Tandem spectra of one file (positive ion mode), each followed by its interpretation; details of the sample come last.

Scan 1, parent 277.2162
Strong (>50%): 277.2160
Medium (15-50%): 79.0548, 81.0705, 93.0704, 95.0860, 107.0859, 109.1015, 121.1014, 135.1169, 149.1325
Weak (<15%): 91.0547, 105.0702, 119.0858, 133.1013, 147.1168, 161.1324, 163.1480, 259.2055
Ion formula C18H29O2+; adduct and structure open. Retention time: 4.0 min.
Annotated peaks: 79.0548 C6H7+ (loss of C12H22O2) | 81.0705 C6H9+ (loss of C12H20O2) | 91.0547 C7H7+ (loss of C11H22O2) | 93.0704 C7H9+ (loss of C11H20O2) | 95.0860 C7H11+ (loss of C11H18O2) | 105.0702 C8H9+ (loss of C10H20O2) | 107.0859 C8H11+ (loss of C10H18O2) | 109.1015 C8H13+ (loss of C10H16O2) | 119.0858 C9H11+ (loss of C9H18O2) | 147.1168 C11H15+ (loss of C7H14O2) | 149.1325 C11H17+ (loss of C7H12O2) | 161.1324 C12H17+ (loss of C6H12O2) | 163.1480 C12H19+ (loss of C6H10O2) | 259.2055 C18H27O+ (loss of H2O) | 277.2160 C18H29O2+ (precursor)

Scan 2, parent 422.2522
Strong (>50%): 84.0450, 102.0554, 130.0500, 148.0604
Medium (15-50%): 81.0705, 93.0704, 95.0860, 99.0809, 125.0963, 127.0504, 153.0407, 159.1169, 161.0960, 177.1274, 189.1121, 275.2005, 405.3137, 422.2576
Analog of FA 16:3 amide of glutamic acid; mass difference +42.0106, +C2H2O. (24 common, 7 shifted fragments) So [M+H]+ of C23H35NO6. Treat the relationship as a lead only. Retention time: 4.0 min.
Annotated peaks: 81.0705 C6H9+ | 84.0450 C4H6NO+ | 93.0704 C7H9+ | 95.0860 C7H11+ | 99.0809 C6H11O+ | 102.0554 C4H8NO2+ | 130.0500 C5H8NO3+ | 148.0604 C5H10NO4+ | 159.1169 C12H15+ | 161.0960 C11H13O+ | 177.1274 C12H17O+ | 275.2005 C18H27O2+ (loss of C5H9NO4) | 422.2576 C23H36NO6+ (precursor)

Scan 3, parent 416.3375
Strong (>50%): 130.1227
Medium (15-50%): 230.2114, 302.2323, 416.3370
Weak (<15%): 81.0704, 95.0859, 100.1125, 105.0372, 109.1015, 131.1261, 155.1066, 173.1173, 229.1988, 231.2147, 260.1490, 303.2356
Level 4: C23H45NO5 | [M+H]+. Retention time: 4.1 min.
Annotated peaks: 130.1227 C7H16NO+ | 173.1173 C9H17O3+ | 230.2114 C13H28NO2+ (loss of C10H18O3) | 302.2323 C16H32NO4+ (loss of C7H14O) | 416.3370 C23H46NO5+ (precursor)

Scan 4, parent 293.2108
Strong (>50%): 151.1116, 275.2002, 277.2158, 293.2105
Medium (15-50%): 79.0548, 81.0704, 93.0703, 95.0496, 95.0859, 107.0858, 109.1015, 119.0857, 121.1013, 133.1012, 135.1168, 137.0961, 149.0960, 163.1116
Ion formula C18H29O3+; adduct and structure open. Retention time: 4.1 min.
Annotated peaks: 79.0548 C6H7+ | 81.0704 C6H9+ | 93.0703 C7H9+ | 95.0496 C6H7O+ (loss of C12H22O2) | 95.0859 C7H11+ (loss of C11H18O3) | 107.0858 C8H11+ (loss of C10H18O3) | 109.1015 C8H13+ (loss of C10H16O3) | 119.0857 C9H11+ (loss of C9H18O3) | 137.0961 C9H13O+ (loss of C9H16O2) | 149.0960 C10H13O+ (loss of C8H16O2) | 151.1116 C10H15O+ (loss of C8H14O2) | 163.1116 C11H15O+ (loss of C7H14O2) | 275.2002 C18H27O2+ (loss of H2O) | 293.2105 C18H29O3+ (precursor)

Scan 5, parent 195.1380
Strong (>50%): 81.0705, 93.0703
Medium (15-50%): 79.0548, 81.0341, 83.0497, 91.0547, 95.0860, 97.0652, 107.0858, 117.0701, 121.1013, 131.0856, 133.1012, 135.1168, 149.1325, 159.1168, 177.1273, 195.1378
Ion formula C12H19O2+; adduct and structure open. Retention time: 4.1 min.
Annotated peaks: 79.0548 C6H7+ (loss of C6H12O2) | 81.0341 C5H5O+ (loss of C7H14O) | 81.0705 C6H9+ (loss of C6H10O2) | 83.0497 C5H7O+ (loss of C7H12O) | 91.0547 C7H7+ (loss of C5H12O2) | 93.0703 C7H9+ (loss of C5H10O2) | 95.0860 C7H11+ (loss of C5H8O2) | 97.0652 C6H9O+ (loss of C6H10O) | 107.0858 C8H11+ (loss of C4H8O2) | 117.0701 C9H9+ (loss of C3H10O2) | 131.0856 C10H11+ (loss of C2H8O2) | 149.1325 C11H17+ (loss of CH2O2) | 159.1168 C12H15+ (loss of 2 H2O) | 177.1273 C12H17O+ (loss of H2O) | 195.1378 C12H19O2+ (precursor)

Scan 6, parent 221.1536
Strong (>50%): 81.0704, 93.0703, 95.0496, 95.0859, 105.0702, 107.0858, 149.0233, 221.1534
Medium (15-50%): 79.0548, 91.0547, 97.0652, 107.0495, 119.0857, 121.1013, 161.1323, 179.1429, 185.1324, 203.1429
Ion formula C14H21O2+; adduct and structure open. Retention time: 4.3 min.
Annotated peaks: 79.0548 C6H7+ (loss of C8H14O2) | 81.0704 C6H9+ (loss of C8H12O2) | 91.0547 C7H7+ (loss of C7H14O2) | 93.0703 C7H9+ (loss of C7H12O2) | 95.0496 C6H7O+ (loss of C8H14O) | 95.0859 C7H11+ (loss of C7H10O2) | 97.0652 C6H9O+ (loss of C8H12O) | 105.0702 C8H9+ (loss of C6H12O2) | 107.0495 C7H7O+ (loss of C7H14O) | 107.0858 C8H11+ (loss of C6H10O2) | 119.0857 C9H11+ (loss of C5H10O2) | 161.1323 C12H17+ (loss of C2H4O2) | 179.1429 C12H19O+ (loss of C2H2O) | 185.1324 C14H17+ (loss of 2 H2O) | 203.1429 C14H19O+ (loss of H2O) | 221.1534 C14H21O2+ (precursor)

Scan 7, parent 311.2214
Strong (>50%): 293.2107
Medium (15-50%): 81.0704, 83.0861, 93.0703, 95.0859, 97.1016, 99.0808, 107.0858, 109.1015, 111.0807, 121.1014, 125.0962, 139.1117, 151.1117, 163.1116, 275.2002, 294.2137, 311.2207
Ion formula C18H31O4+; adduct and structure open. Retention time: 4.1 min.
Annotated peaks: 81.0704 C6H9+ | 83.0861 C6H11+ | 93.0703 C7H9+ | 95.0859 C7H11+ | 97.1016 C7H13+ | 99.0808 C6H11O+ | 107.0858 C8H11+ | 109.1015 C8H13+ | 111.0807 C7H11O+ | 139.1117 C9H15O+ (loss of C9H16O3) | 151.1117 C10H15O+ (loss of C8H16O3) | 163.1116 C11H15O+ (loss of C7H16O3) | 275.2002 C18H27O2+ (loss of 2 H2O) | 293.2107 C18H29O3+ (loss of H2O) | 311.2207 C18H31O4+ (precursor)

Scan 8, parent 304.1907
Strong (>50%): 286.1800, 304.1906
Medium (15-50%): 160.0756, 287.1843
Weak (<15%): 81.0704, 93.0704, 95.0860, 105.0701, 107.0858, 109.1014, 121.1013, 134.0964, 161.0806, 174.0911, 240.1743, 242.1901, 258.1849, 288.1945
Ion formula C18H26NO3+; adduct and structure open. Retention time: 4.0 min.
Annotated peaks: 95.0860 C7H11+ | 134.0964 C9H12N+ (loss of C9H14O3) | 160.0756 C10H10NO+ (loss of C8H16O2) | 240.1743 C17H22N+ (loss of CH2O2 + H2O) | 258.1849 C17H24NO+ (loss of CH2O2) | 286.1800 C18H24NO2+ (loss of H2O) | 304.1906 C18H26NO3+ (precursor)

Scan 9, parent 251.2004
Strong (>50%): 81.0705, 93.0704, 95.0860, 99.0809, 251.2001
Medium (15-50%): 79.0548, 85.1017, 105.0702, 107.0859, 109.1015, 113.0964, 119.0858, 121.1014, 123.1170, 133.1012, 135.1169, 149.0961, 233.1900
Ion formula C16H27O2+; adduct and structure open. Retention time: 4.3 min.
Annotated peaks: 79.0548 C6H7+ (loss of C10H20O2) | 81.0705 C6H9+ (loss of C10H18O2) | 85.1017 C6H13+ (loss of C10H14O2) | 93.0704 C7H9+ (loss of C9H18O2) | 95.0860 C7H11+ (loss of C9H16O2) | 99.0809 C6H11O+ (loss of C10H16O) | 105.0702 C8H9+ (loss of C8H18O2) | 107.0859 C8H11+ (loss of C8H16O2) | 109.1015 C8H13+ (loss of C8H14O2) | 113.0964 C7H13O+ (loss of C9H14O) | 119.0858 C9H11+ (loss of C7H16O2) | 123.1170 C9H15+ (loss of C7H12O2) | 149.0961 C10H13O+ (loss of C6H14O) | 233.1900 C16H25O+ (loss of H2O) | 251.2001 C16H27O2+ (precursor)

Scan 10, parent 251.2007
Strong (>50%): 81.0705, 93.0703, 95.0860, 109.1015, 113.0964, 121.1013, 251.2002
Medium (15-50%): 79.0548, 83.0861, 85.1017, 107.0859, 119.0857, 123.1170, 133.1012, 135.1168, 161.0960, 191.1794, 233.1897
Ion formula C16H27O2+; adduct and structure open. Retention time: 4.4 min.
Annotated peaks: 79.0548 C6H7+ (loss of C10H20O2) | 81.0705 C6H9+ (loss of C10H18O2) | 83.0861 C6H11+ (loss of C10H16O2) | 85.1017 C6H13+ (loss of C10H14O2) | 93.0703 C7H9+ (loss of C9H18O2) | 95.0860 C7H11+ (loss of C9H16O2) | 107.0859 C8H11+ (loss of C8H16O2) | 109.1015 C8H13+ (loss of C8H14O2) | 113.0964 C7H13O+ (loss of C9H14O) | 119.0857 C9H11+ (loss of C7H16O2) | 123.1170 C9H15+ (loss of C7H12O2) | 191.1794 C14H23+ (loss of C2H4O2) | 233.1897 C16H25O+ (loss of H2O) | 251.2002 C16H27O2+ (precursor)

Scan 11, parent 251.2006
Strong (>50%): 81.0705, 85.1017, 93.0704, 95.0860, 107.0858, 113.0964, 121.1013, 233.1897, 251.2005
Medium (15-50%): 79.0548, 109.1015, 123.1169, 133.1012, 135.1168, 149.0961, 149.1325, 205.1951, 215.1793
Ion formula C16H27O2+; adduct and structure open. Retention time: 4.0 min.
Annotated peaks: 79.0548 C6H7+ (loss of C10H20O2) | 81.0705 C6H9+ (loss of C10H18O2) | 85.1017 C6H13+ (loss of C10H14O2) | 93.0704 C7H9+ (loss of C9H18O2) | 95.0860 C7H11+ (loss of C9H16O2) | 107.0858 C8H11+ (loss of C8H16O2) | 109.1015 C8H13+ (loss of C8H14O2) | 113.0964 C7H13O+ (loss of C9H14O) | 123.1169 C9H15+ (loss of C7H12O2) | 149.0961 C10H13O+ (loss of C6H14O) | 149.1325 C11H17+ (loss of C5H10O2) | 205.1951 C15H25+ (loss of CH2O2) | 215.1793 C16H23+ (loss of 2 H2O) | 233.1897 C16H25O+ (loss of H2O) | 251.2005 C16H27O2+ (precursor)

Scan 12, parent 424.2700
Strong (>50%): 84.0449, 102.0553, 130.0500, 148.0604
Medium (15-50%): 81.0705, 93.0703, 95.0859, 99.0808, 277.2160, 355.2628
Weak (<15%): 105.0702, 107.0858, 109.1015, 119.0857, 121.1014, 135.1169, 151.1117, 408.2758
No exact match. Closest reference: FA 16:3 amide of glutamic acid ([M+H]+ 380.2431), shifted by +44.0262 (+C2H4O). 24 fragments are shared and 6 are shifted. So [M+H]+ of C23H37NO6. The link is tentative. Retention time: 4.3 min.
Annotated peaks: 81.0705 C6H9+ | 84.0449 C4H6NO+ | 93.0703 C7H9+ | 95.0859 C7H11+ | 99.0808 C6H11O+ | 102.0553 C4H8NO2+ | 105.0702 C8H9+ | 107.0858 C8H11+ | 109.1015 C8H13+ | 119.0857 C9H11+ | 130.0500 C5H8NO3+ | 148.0604 C5H10NO4+ | 151.1117 C10H15O+ | 277.2160 C18H29O2+ (loss of C5H9NO4)

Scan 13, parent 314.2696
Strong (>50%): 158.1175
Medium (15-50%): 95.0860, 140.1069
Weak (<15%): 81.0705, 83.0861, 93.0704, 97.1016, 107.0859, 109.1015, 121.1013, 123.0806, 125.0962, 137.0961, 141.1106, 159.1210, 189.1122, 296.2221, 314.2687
Ion C18H36NO3+, likely [M+H]+ of C18H35NO3; structure open. Retention time: 4.0 min.
Annotated peaks: 81.0705 C6H9+ | 95.0860 C7H11+ | 97.1016 C7H13+ | 109.1015 C8H13+ | 123.0806 C8H11O+ (loss of C10H25NO2) | 140.1069 C8H14NO+ (loss of C10H22O2) | 158.1175 C8H16NO2+ (loss of C10H20O) | 314.2687 C18H36NO3+ (precursor)

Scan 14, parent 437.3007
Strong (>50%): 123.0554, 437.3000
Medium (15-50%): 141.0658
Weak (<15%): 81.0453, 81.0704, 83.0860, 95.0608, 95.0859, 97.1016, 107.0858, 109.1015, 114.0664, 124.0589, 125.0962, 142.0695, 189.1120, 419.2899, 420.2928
Ion C24H41N2O5+, likely [M+H]+ of C24H40N2O5; structure open. Retention time: 4.1 min.
Annotated peaks: 81.0453 C4H5N2+ | 81.0704 C6H9+ | 83.0860 C6H11+ | 95.0608 C5H7N2+ | 95.0859 C7H11+ | 97.1016 C7H13+ | 107.0858 C8H11+ | 109.1015 C8H13+ | 123.0554 C6H7N2O+ | 141.0658 C6H9N2O2+ | 419.2899 C24H39N2O4+ (loss of H2O) | 437.3000 C24H41N2O5+ (precursor)

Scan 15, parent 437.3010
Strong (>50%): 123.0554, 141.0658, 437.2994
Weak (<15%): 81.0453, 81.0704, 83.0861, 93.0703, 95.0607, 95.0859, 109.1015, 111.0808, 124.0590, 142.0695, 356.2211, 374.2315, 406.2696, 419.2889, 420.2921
Ion C24H41N2O5+, likely [M+H]+ of C24H40N2O5; structure open. Retention time: 4.2 min.
Annotated peaks: 81.0453 C4H5N2+ | 81.0704 C6H9+ | 83.0861 C6H11+ | 95.0607 C5H7N2+ | 95.0859 C7H11+ | 109.1015 C8H13+ | 111.0808 C7H11O+ | 123.0554 C6H7N2O+ | 141.0658 C6H9N2O2+ | 437.2994 C24H41N2O5+ (precursor)

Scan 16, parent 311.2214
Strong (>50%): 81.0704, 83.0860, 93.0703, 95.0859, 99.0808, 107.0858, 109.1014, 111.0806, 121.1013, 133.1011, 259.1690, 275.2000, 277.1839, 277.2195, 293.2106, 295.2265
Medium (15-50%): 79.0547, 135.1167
Ion formula C18H31O4+; adduct and structure open. Retention time: 4.2 min.
Annotated peaks: 79.0547 C6H7+ | 81.0704 C6H9+ | 83.0860 C6H11+ | 93.0703 C7H9+ | 95.0859 C7H11+ | 99.0808 C6H11O+ | 107.0858 C8H11+ | 109.1014 C8H13+ | 111.0806 C7H11O+ | 259.1690 C17H23O2+ (loss of CH8O2) | 275.2000 C18H27O2+ (loss of 2 H2O) | 293.2106 C18H29O3+ (loss of H2O)

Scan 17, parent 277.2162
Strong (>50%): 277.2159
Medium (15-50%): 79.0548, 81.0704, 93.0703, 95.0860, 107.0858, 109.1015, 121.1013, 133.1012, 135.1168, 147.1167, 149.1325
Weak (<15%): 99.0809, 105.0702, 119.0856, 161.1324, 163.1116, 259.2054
Ion formula C18H29O2+; adduct and structure open. Retention time: 4.3 min.
Annotated peaks: 79.0548 C6H7+ (loss of C12H22O2) | 81.0704 C6H9+ (loss of C12H20O2) | 93.0703 C7H9+ (loss of C11H20O2) | 95.0860 C7H11+ (loss of C11H18O2) | 99.0809 C6H11O+ (loss of C12H18O) | 105.0702 C8H9+ (loss of C10H20O2) | 107.0858 C8H11+ (loss of C10H18O2) | 109.1015 C8H13+ (loss of C10H16O2) | 119.0856 C9H11+ (loss of C9H18O2) | 147.1167 C11H15+ (loss of C7H14O2) | 149.1325 C11H17+ (loss of C7H12O2) | 161.1324 C12H17+ (loss of C6H12O2) | 163.1116 C11H15O+ (loss of C7H14O) | 259.2054 C18H27O+ (loss of H2O) | 277.2159 C18H29O2+ (precursor)

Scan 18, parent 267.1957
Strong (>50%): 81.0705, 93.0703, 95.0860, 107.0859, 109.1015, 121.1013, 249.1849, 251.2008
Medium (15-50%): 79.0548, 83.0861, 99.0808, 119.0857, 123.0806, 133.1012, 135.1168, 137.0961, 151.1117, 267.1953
Ion formula C16H27O3+; adduct and structure open. Retention time: 4.1 min.
Annotated peaks: 79.0548 C6H7+ (loss of C10H20O3) | 81.0705 C6H9+ (loss of C10H18O3) | 83.0861 C6H11+ (loss of C10H16O3) | 93.0703 C7H9+ (loss of C9H18O3) | 95.0860 C7H11+ (loss of C9H16O3) | 99.0808 C6H11O+ (loss of C10H16O2) | 107.0859 C8H11+ (loss of C8H16O3) | 109.1015 C8H13+ (loss of C8H14O3) | 119.0857 C9H11+ (loss of C7H16O3) | 123.0806 C8H11O+ (loss of C8H16O2) | 137.0961 C9H13O+ (loss of C7H14O2) | 151.1117 C10H15O+ (loss of C6H12O2) | 249.1849 C16H25O2+ (loss of H2O) | 267.1953 C16H27O3+ (precursor)

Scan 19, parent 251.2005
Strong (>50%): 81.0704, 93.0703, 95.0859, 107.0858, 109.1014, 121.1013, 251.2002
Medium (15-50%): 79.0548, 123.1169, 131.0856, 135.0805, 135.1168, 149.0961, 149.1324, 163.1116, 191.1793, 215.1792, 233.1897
Ion formula C16H27O2+; adduct and structure open. Retention time: 4.1 min.
Annotated peaks: 79.0548 C6H7+ (loss of C10H20O2) | 81.0704 C6H9+ (loss of C10H18O2) | 93.0703 C7H9+ (loss of C9H18O2) | 95.0859 C7H11+ (loss of C9H16O2) | 107.0858 C8H11+ (loss of C8H16O2) | 109.1014 C8H13+ (loss of C8H14O2) | 123.1169 C9H15+ (loss of C7H12O2) | 131.0856 C10H11+ (loss of C6H16O2) | 135.0805 C9H11O+ (loss of C7H16O) | 149.0961 C10H13O+ (loss of C6H14O) | 149.1324 C11H17+ (loss of C5H10O2) | 163.1116 C11H15O+ (loss of C5H12O) | 191.1793 C14H23+ (loss of C2H4O2) | 215.1792 C16H23+ (loss of 2 H2O) | 233.1897 C16H25O+ (loss of H2O) | 251.2002 C16H27O2+ (precursor)

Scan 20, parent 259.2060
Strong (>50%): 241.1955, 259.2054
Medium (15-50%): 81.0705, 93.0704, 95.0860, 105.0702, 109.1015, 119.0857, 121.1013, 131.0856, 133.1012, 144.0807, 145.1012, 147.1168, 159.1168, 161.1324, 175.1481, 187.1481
Ion formula C18H27O+; adduct and structure open. Retention time: 4.3 min.
Annotated peaks: 81.0705 C6H9+ (loss of C12H18O) | 93.0704 C7H9+ (loss of C11H18O) | 95.0860 C7H11+ (loss of C11H16O) | 105.0702 C8H9+ (loss of C10H18O) | 109.1015 C8H13+ (loss of C10H14O) | 119.0857 C9H11+ (loss of C9H16O) | 131.0856 C10H11+ (loss of C8H16O) | 145.1012 C11H13+ (loss of C7H14O) | 147.1168 C11H15+ (loss of C7H12O) | 159.1168 C12H15+ (loss of C6H12O) | 161.1324 C12H17+ (loss of C6H10O) | 175.1481 C13H19+ (loss of C5H8O) | 187.1481 C14H19+ (loss of C4H8O) | 241.1955 C18H25+ (loss of H2O) | 259.2054 C18H27O+ (precursor)

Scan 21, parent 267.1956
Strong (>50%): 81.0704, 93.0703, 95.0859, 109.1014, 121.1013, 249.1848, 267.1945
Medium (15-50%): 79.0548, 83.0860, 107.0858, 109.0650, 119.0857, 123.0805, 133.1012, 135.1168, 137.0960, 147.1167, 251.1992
Ion C16H27O3+, likely [M+H]+ of C16H26O3; structure open. Retention time: 4.2 min.
Structure candidates for C16H26O3 [M+H]+, most likely first: 9-(5-propylfuran-2-yl)nonanoic acid, CCCc1ccc(CCCCCCCCC(=O)O)o1, p=15% | 5-Butyl-2-furanoctanoic acid, CCCCc1ccc(CCCCCCCC(=O)O)o1, p=13% | none of these, p=72%
Annotated peaks: 79.0548 C6H7+ (loss of C10H20O3) | 81.0704 C6H9+ (loss of C10H18O3) | 83.0860 C6H11+ (loss of C10H16O3) | 93.0703 C7H9+ (loss of C9H18O3) | 95.0859 C7H11+ (loss of C9H16O3) | 107.0858 C8H11+ (loss of C8H16O3) | 109.0650 C7H9O+ (loss of C9H18O2) | 109.1014 C8H13+ (loss of C8H14O3) | 119.0857 C9H11+ (loss of C7H16O3) | 123.0805 C8H11O+ (loss of C8H16O2) | 137.0960 C9H13O+ (loss of C7H14O2) | 147.1167 C11H15+ (loss of C5H12O3) | 249.1848 C16H25O2+ (loss of H2O) | 267.1945 C16H27O3+ (precursor)

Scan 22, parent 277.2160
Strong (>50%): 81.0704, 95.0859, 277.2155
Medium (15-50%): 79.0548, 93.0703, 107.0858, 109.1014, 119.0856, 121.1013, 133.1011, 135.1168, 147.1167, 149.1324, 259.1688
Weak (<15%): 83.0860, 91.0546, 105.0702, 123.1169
Ion formula C18H29O2+; adduct and structure open. Retention time: 4.1 min.
Annotated peaks: 79.0548 C6H7+ (loss of C12H22O2) | 81.0704 C6H9+ (loss of C12H20O2) | 83.0860 C6H11+ (loss of C12H18O2) | 91.0546 C7H7+ (loss of C11H22O2) | 93.0703 C7H9+ (loss of C11H20O2) | 95.0859 C7H11+ (loss of C11H18O2) | 105.0702 C8H9+ (loss of C10H20O2) | 107.0858 C8H11+ (loss of C10H18O2) | 109.1014 C8H13+ (loss of C10H16O2) | 119.0856 C9H11+ (loss of C9H18O2) | 123.1169 C9H15+ (loss of C9H14O2) | 147.1167 C11H15+ (loss of C7H14O2) | 149.1324 C11H17+ (loss of C7H12O2) | 277.2155 C18H29O2+ (precursor)

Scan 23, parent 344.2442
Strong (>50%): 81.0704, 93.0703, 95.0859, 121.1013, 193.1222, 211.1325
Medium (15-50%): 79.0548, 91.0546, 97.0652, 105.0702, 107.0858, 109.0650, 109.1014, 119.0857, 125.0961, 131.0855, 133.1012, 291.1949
Ion C18H34NO5+, likely [M+NH4]+ of C18H30O5; structure open. Retention time: 4.1 min.
Annotated peaks: 79.0548 C6H7+ | 81.0704 C6H9+ | 91.0546 C7H7+ | 93.0703 C7H9+ | 95.0859 C7H11+ | 97.0652 C6H9O+ | 105.0702 C8H9+ | 107.0858 C8H11+ | 109.0650 C7H9O+ | 109.1014 C8H13+ | 119.0857 C9H11+ | 131.0855 C10H11+ | 211.1325 C12H19O3+ (loss of C6H15NO2) | 291.1949 C18H27O3+ (loss of 2 H2O + NH3)

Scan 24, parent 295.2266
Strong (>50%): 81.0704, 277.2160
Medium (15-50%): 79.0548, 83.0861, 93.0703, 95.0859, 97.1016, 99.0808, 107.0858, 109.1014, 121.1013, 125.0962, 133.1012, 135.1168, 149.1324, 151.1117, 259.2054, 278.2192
Ion formula C18H31O3+; adduct and structure open. Retention time: 4.3 min.
Annotated peaks: 79.0548 C6H7+ | 81.0704 C6H9+ | 83.0861 C6H11+ | 93.0703 C7H9+ | 95.0859 C7H11+ | 97.1016 C7H13+ (loss of C11H18O3) | 99.0808 C6H11O+ (loss of C12H20O2) | 107.0858 C8H11+ (loss of C10H20O3) | 109.1014 C8H13+ (loss of C10H18O3) | 149.1324 C11H17+ (loss of C7H14O3) | 151.1117 C10H15O+ (loss of C8H16O2) | 259.2054 C18H27O+ (loss of 2 H2O) | 277.2160 C18H29O2+ (loss of H2O)

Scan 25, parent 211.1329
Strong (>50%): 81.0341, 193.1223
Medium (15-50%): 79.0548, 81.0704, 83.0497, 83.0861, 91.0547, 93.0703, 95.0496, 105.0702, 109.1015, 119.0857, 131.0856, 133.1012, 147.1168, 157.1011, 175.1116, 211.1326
Level 3: related to the [M+H-H2O]+ ion of Brassylic acid, O=C(O)CCCCCCCCCCCC(=O)O, with -CH4 (-16.0313 Da). 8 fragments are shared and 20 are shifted. That gives C12H19O3+. The formula is firmer than the structure. Retention time: 4.0 min.
Annotated peaks: 79.0548 C6H7+ (loss of C6H12O3) | 81.0341 C5H5O+ (loss of C7H14O2) | 81.0704 C6H9+ (loss of C6H10O3) | 83.0497 C5H7O+ (loss of C7H12O2) | 83.0861 C6H11+ (loss of C6H8O3) | 91.0547 C7H7+ (loss of C5H12O3) | 93.0703 C7H9+ (loss of C5H10O3) | 95.0496 C6H7O+ (loss of C6H12O2) | 105.0702 C8H9+ (loss of C4H10O3) | 109.1015 C8H13+ (loss of C4H6O3) | 119.0857 C9H11+ (loss of C3H8O3) | 131.0856 C10H11+ (loss of C2H8O3) | 147.1168 C11H15+ (loss of CH2O2 + H2O) | 157.1011 C12H13+ (loss of 3 H2O) | 175.1116 C12H15O+ (loss of 2 H2O) | 193.1223 C12H17O2+ (loss of H2O) | 211.1326 C12H19O3+ (precursor)

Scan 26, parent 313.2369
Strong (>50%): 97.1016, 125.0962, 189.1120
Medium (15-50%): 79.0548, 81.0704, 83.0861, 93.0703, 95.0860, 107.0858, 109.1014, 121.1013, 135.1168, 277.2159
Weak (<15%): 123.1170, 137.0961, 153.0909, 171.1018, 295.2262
Ion C18H33O4+, likely [M+H]+ of C18H32O4; structure open. Retention time: 4.4 min.
Annotated peaks: 79.0548 C6H7+ | 81.0704 C6H9+ | 83.0861 C6H11+ | 93.0703 C7H9+ | 95.0860 C7H11+ | 97.1016 C7H13+ | 107.0858 C8H11+ | 109.1014 C8H13+ | 123.1170 C9H15+ (loss of C9H18O4) | 137.0961 C9H13O+ (loss of C9H20O3) | 153.0909 C9H13O2+ (loss of C9H20O2) | 171.1018 C9H15O3+ (loss of C9H18O) | 189.1120 C9H17O4+ (loss of C9H16) | 277.2159 C18H29O2+ (loss of 2 H2O) | 295.2262 C18H31O3+ (loss of H2O)

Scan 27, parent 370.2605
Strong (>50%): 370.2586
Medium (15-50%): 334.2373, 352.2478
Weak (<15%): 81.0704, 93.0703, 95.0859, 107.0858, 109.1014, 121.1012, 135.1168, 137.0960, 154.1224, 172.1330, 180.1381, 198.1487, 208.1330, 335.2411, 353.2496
Ion formula C20H36NO5+; adduct and structure open. Retention time: 4.2 min.
Annotated peaks: 81.0704 C6H9+ | 93.0703 C7H9+ | 95.0859 C7H11+ | 107.0858 C8H11+ | 109.1014 C8H13+ | 137.0960 C9H13O+ | 154.1224 C9H16NO+ | 172.1330 C9H18NO2+ (loss of C11H18O3) | 180.1381 C11H18NO+ (loss of C9H18O4) | 198.1487 C11H20NO2+ (loss of C9H16O3) | 208.1330 C12H18NO2+ (loss of C8H18O3) | 334.2373 C20H32NO3+ (loss of 2 H2O) | 352.2478 C20H34NO4+ (loss of H2O) | 370.2586 C20H36NO5+ (precursor)

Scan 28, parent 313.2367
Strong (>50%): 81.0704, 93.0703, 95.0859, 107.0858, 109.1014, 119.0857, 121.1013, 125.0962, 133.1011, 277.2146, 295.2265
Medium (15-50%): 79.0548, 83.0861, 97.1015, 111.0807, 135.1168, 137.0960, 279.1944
Ion formula C18H33O4+; adduct and structure open. Retention time: 4.3 min.
Annotated peaks: 79.0548 C6H7+ | 81.0704 C6H9+ | 83.0861 C6H11+ | 93.0703 C7H9+ | 95.0859 C7H11+ | 97.1015 C7H13+ | 107.0858 C8H11+ | 109.1014 C8H13+ | 111.0807 C7H11O+ | 119.0857 C9H11+ (loss of C9H22O4) | 137.0960 C9H13O+ (loss of C9H20O3) | 295.2265 C18H31O3+ (loss of H2O)

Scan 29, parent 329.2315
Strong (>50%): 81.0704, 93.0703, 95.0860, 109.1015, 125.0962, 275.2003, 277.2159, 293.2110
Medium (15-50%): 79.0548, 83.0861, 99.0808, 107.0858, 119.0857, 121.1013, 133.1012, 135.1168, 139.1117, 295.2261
Tentative composition C18H33O5+. Another ion of the same compound would help confirm this. Retention time: 4.3 min.
Annotated peaks: 79.0548 C6H7+ | 81.0704 C6H9+ | 83.0861 C6H11+ | 93.0703 C7H9+ | 95.0860 C7H11+ | 99.0808 C6H11O+ | 107.0858 C8H11+ | 109.1015 C8H13+ | 119.0857 C9H11+ | 139.1117 C9H15O+ (loss of C9H18O4) | 275.2003 C18H27O2+ (loss of 3 H2O) | 293.2110 C18H29O3+ (loss of 2 H2O)

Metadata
Organism listed for the study: Homo sapiens
Mass spectrometer: Q Exactive
Preparation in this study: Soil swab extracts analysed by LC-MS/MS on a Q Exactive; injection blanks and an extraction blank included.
Setting: pine forest
Time: 18 days since placement
Material: soil beneath corpse left hip
Health: post rupture
Treatment: corpse decomposition
Project: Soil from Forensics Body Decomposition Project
